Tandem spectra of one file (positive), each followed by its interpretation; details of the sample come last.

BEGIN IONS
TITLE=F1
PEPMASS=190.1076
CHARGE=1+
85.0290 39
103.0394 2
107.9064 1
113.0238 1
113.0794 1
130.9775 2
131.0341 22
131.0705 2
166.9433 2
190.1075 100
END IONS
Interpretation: The ion is C8H16NO4+. RT 0.6 min.
Peaks: 85.0290 C4H5O2+; 103.0394 C4H7O3+ loss of C4H9NO; 131.0341 C5H7O4+ loss of C3H9N; 190.1075 C8H16NO4+ precursor

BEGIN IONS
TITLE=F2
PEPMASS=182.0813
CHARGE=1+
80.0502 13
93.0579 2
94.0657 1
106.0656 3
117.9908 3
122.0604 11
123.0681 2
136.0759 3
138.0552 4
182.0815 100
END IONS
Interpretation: The ion is C9H12NO3+. RT 0.6 min.
Peaks: 80.0502 C5H6N+; 93.0579 C6H7N+•; 94.0657 C6H8N+ loss of C3H4O3; 106.0656 C7H8N+ loss of C2H4O3; 122.0604 C7H8NO+ loss of C2H4O2; 123.0681 C7H9NO+•; 136.0759 C8H10NO+ loss of CH2O2; 138.0552 C7H8NO2+ loss of C2H4O; 182.0815 C9H12NO3+ precursor

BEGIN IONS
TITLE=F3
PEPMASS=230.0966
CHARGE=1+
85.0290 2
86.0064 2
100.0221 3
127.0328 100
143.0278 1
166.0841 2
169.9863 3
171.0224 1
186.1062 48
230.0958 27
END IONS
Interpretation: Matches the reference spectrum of Ergothioneine. Formula C9H15N3O2S, ion [M+H]+, structure C[N+](C)(C)C(Cc1c[nH]c(=S)[nH]1)C(=O)[O-]. No standard was run, so an isomer is possible. Belongs to Carboxylic acids and derivatives. RT 0.6 min.
Peaks: 86.0064 C3H4NS+; 100.0221 C4H6NS+; 127.0328 C5H7N2S+; 143.0278 C5H7N2OS+ loss of C4H9NO; 171.0224 C6H7N2O2S+ loss of C3H9N; 186.1062 C8H16N3S+ loss of CO2; 230.0958 C9H16N3O2S+ precursor

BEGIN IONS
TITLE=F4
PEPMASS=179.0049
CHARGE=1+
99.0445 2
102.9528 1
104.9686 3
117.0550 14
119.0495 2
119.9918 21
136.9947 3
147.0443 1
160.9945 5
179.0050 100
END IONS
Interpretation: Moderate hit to Arsenobetaine, C[As+](C)(C)CC(=O)[O-]; C5H11AsO2 as [M+H]+. The formula is firmer than the structure. Belongs to Carboxylic acids and derivatives. RT 0.7 min.

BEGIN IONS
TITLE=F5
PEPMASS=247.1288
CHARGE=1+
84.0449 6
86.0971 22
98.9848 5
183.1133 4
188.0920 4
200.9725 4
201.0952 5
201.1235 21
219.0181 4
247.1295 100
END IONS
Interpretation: Ion C10H19N2O5+, likely [M+H]+ of C10H18N2O5; structure open. Class: Carboxylic acids and derivatives. RT 0.8 min.
Peaks: 84.0449 C4H6NO+; 86.0971 C5H12N+; 183.1133 C9H15N2O2+ loss of CH2O2 + H2O; 188.0920 C8H14NO4+ loss of C2H5NO; 201.1235 C9H17N2O3+ loss of CH2O2; 247.1295 C10H19N2O5+ precursor
Possible structures for C10H18N2O5 [M+H]+ (probability): Leu-Asp, CC(C)CC(N)C(=O)NC(CC(=O)O)C(=O)O, p=0.08; Ile-Asp, CCC(C)C(N)C(=O)NC(CC(=O)O)C(=O)O, p=0.07; other, p=0.85

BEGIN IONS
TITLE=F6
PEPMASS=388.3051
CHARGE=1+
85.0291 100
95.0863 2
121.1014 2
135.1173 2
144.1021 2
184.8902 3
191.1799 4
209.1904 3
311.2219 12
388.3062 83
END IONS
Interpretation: Lipid: CAR 14:0;O (C21H41NO5, [M+H]+). RT 4.0 min.
Peaks: 85.0291 C4H5O2+; 191.1799 C14H23+; 311.2219 C18H31O4+ loss of C3H11NO; 388.3062 C21H42NO5+ precursor

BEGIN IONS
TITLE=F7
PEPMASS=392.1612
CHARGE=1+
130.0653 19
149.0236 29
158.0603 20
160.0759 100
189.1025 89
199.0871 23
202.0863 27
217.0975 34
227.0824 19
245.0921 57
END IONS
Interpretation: Ion C22H22N3O4+, likely [M+H]+ of C22H21N3O4; structure open. RT 4.2 min.
Peaks: 130.0653 C9H8N+; 149.0236 C8H5O3+; 158.0603 C10H8NO+; 160.0759 C10H10NO+; 189.1025 C11H13N2O+; 199.0871 C12H11N2O+; 202.0863 C12H12NO2+; 217.0975 C12H13N2O2+; 227.0824 C13H11N2O2+; 245.0921 C13H13N2O3+
Possible structures for C22H21N3O4 [M+H]+ (probability): N#CCCOc1ccc(C2OC(c3c[nH]c4ccccc34)C(=O)NC2CO)cc1, p=0.34; other, p=0.66

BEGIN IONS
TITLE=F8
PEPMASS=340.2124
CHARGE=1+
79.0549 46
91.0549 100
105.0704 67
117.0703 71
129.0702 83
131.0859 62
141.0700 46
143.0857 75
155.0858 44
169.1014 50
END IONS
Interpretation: Ion C18H30NO5+, likely [M+NH4]+ of C18H26O5; structure open. RT 4.4 min.
Peaks: 79.0549 C6H7+; 91.0549 C7H7+; 105.0704 C8H9+; 117.0703 C9H9+; 129.0702 C10H9+; 131.0859 C10H11+; 141.0700 C11H9+; 143.0857 C11H11+; 155.0858 C12H11+; 169.1014 C13H13+

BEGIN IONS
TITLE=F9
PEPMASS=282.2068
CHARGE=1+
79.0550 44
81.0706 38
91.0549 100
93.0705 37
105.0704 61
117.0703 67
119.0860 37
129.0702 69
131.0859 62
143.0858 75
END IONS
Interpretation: Ion C16H28NO3+, likely [M+NH4]+ of C16H24O3; structure open. RT 4.5 min.
Peaks: 79.0550 C6H7+; 81.0706 C6H9+; 91.0549 C7H7+; 93.0705 C7H9+; 105.0704 C8H9+; 117.0703 C9H9+; 119.0860 C9H11+; 129.0702 C10H9+; 131.0859 C10H11+; 143.0858 C11H11+

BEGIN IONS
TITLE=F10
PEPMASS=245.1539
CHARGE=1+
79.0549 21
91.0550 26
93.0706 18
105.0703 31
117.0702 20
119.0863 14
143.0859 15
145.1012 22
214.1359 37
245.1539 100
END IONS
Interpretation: The ion is C16H21O2+. RT 4.6 min.
Peaks: 79.0549 C6H7+; 91.0550 C7H7+; 93.0706 C7H9+; 105.0703 C8H9+; 117.0702 C9H9+; 119.0863 C9H11+; 143.0859 C11H11+; 145.1012 C11H13+; 214.1359 C15H18O+•; 245.1539 C16H21O2+ precursor

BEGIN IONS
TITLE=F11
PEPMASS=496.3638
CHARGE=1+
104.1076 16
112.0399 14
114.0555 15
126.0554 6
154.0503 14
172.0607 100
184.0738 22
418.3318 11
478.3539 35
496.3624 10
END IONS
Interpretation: The ion is C28H50NO6+. RT 5.4 min.
Peaks: 104.1076 C5H14NO+; 112.0399 C5H6NO2+; 114.0555 C5H8NO2+; 126.0554 C6H8NO2+; 154.0503 C7H8NO3+; 172.0607 C7H10NO4+; 184.0738 C9H12O4+•; 418.3318 C26H44NO3+ loss of C2H6O3; 478.3539 C28H48NO5+ loss of H2O; 496.3624 C28H50NO6+ precursor

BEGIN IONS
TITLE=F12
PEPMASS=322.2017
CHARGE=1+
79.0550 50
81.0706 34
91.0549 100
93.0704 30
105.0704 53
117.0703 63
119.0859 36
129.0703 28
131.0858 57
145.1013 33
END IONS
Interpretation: The ion is C18H28NO4+. RT 5.7 min.
Peaks: 79.0550 C6H7+; 81.0706 C6H9+; 91.0549 C7H7+; 93.0704 C7H9+; 105.0704 C8H9+; 117.0703 C9H9+; 119.0859 C9H11+; 129.0703 C10H9+; 131.0858 C10H11+; 145.1013 C11H13+

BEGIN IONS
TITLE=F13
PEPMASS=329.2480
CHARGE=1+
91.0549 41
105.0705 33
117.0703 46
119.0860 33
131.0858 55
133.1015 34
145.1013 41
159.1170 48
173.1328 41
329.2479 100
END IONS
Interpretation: FA 22:6, C22H32O2, [M+H]+ (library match). Double-bond position and branching are not determined. Belongs to fatty acid. RT 6.5 min.
Peaks: 91.0549 C7H7+; 105.0705 C8H9+; 117.0703 C9H9+; 119.0860 C9H11+; 131.0858 C10H11+; 133.1015 C10H13+; 145.1013 C11H13+; 159.1170 C12H15+; 173.1328 C13H17+; 329.2479 C22H33O2+ precursor

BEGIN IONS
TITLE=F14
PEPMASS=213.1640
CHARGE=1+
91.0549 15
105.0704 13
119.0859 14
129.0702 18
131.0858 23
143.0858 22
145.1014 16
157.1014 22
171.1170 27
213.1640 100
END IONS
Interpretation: The ion is C16H21+. RT 6.8 min.
Peaks: 91.0549 C7H7+; 105.0704 C8H9+; 119.0859 C9H11+ loss of C7H10; 129.0702 C10H9+ loss of C6H12; 131.0858 C10H11+ loss of C6H10; 143.0858 C11H11+ loss of C5H10; 145.1014 C11H13+ loss of C5H8; 157.1014 C12H13+ loss of C4H8; 171.1170 C13H15+ loss of C3H6; 213.1640 C16H21+ precursor

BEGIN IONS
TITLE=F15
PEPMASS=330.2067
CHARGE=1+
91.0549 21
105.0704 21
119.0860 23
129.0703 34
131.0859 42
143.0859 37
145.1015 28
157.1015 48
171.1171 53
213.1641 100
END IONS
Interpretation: The ion is C20H28NO3+. RT 6.8 min.
Peaks: 91.0549 C7H7+; 105.0704 C8H9+; 119.0860 C9H11+; 129.0703 C10H9+; 131.0859 C10H11+; 143.0859 C11H11+; 145.1015 C11H13+; 157.1015 C12H13+; 171.1171 C13H15+; 213.1641 C16H21+

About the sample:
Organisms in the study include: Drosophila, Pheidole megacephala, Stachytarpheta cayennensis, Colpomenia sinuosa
Mass spectrometer: Q Exactive
Material: insect
Extract: methanol-water (4:1)
Latitude and longitude as deposited: 21.64 N, 158.07 W
Method: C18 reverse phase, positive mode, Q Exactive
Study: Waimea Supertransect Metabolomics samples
